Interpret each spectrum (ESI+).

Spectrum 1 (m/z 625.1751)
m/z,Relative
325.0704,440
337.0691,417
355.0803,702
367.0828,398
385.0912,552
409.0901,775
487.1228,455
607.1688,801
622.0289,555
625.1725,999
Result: The ion is C28H33O16+. Observed at 116 s.
Peak formulas, by exact mass: 325.0704: C18H13O6+; 337.0691: C19H13O6+; 355.0803: C19H15O7+; 367.0828: C20H15O7+; 385.0912: C20H17O8+; 487.1228: C24H23O11+; 607.1688: C28H31O15+ (H2O lost); 625.1725: C28H33O16+ precursor

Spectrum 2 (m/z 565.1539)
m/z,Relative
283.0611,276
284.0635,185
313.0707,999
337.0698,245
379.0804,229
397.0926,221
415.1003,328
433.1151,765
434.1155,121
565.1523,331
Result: Ion C26H29O14+, likely [M+H]+ of C26H28O14; structure open. Observed at 117 s.
Structure candidates for C26H28O14 [M+H]+, most likely first: O=c1cc(-c2ccc(O)cc2)oc2c(C3OC(CO)C(O)C(O)C3OC3OCC(O)C(O)C3O)c(O)cc(O)c12 34%; Isovitexin 2''-O-arabinoside, O=c1cc(-c2ccc(O)cc2)oc2cc(O)c(C3OC(CO)C(O)C(O)C3OC3OCC(O)C(O)C3O)c(O)c12 13%; not listed 53%
Peak formulas, by exact mass: 283.0611: C16H11O5+; 313.0707: C17H13O6+; 337.0698: C19H13O6+; 397.0926: C21H17O8+; 415.1003: C21H19O9+; 433.1151: C21H21O10+; 565.1523: C26H29O14+ precursor

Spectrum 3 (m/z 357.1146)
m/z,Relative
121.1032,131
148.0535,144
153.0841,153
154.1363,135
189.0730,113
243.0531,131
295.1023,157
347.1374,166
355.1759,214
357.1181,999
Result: Not annotated. Observed at 119 s.

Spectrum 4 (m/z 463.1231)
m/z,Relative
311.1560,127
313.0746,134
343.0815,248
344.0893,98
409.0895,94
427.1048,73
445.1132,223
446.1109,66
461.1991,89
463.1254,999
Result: The ion is C22H23O11+. Observed at 135 s.
Peak formulas, by exact mass: 313.0746: C10H17O11+; 343.0815: C18H15O7+; 409.0895: C22H17O8+ (3 H2O lost); 445.1132: C22H21O10+ (H2O lost); 463.1254: C22H23O11+ precursor

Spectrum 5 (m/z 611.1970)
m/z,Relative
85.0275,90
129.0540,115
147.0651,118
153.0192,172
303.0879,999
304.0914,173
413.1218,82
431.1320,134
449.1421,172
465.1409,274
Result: Tentative: Hesperidin (C28H34O15, [M+H]+), COc1ccc(C2CC(=O)c3c(O)cc(OC4OC(COC5OC(C)C(O)C(O)C5O)C(O)C(O)C4O)cc3O2)cc1O, or a close isomer. The spectrum does not separate it from 7-[(2-O-alpha-L-Rhamnopyranosyl-beta-D-glucopyranosyl)oxy]-4',5-dihydroxy-3'-methoxyflavanone (COc1cc(C2CC(=O)c3c(O)cc(OC4OC(CO)C(O)C(O)C4OC4OC(C)C(O)C(O)C4O)cc3O2)ccc1O). Observed at 144 s.
Peak formulas, by exact mass: 85.0275: C4H5O2+; 129.0540: C6H9O3+; 147.0651: C6H11O4+; 303.0879: C16H15O6+; 413.1218: C22H21O8+; 431.1320: C22H23O9+; 449.1421: C22H25O10+; 465.1409: C22H25O11+

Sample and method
Organism: Citrus sinensis
MS platform: maXis 4G
Preparation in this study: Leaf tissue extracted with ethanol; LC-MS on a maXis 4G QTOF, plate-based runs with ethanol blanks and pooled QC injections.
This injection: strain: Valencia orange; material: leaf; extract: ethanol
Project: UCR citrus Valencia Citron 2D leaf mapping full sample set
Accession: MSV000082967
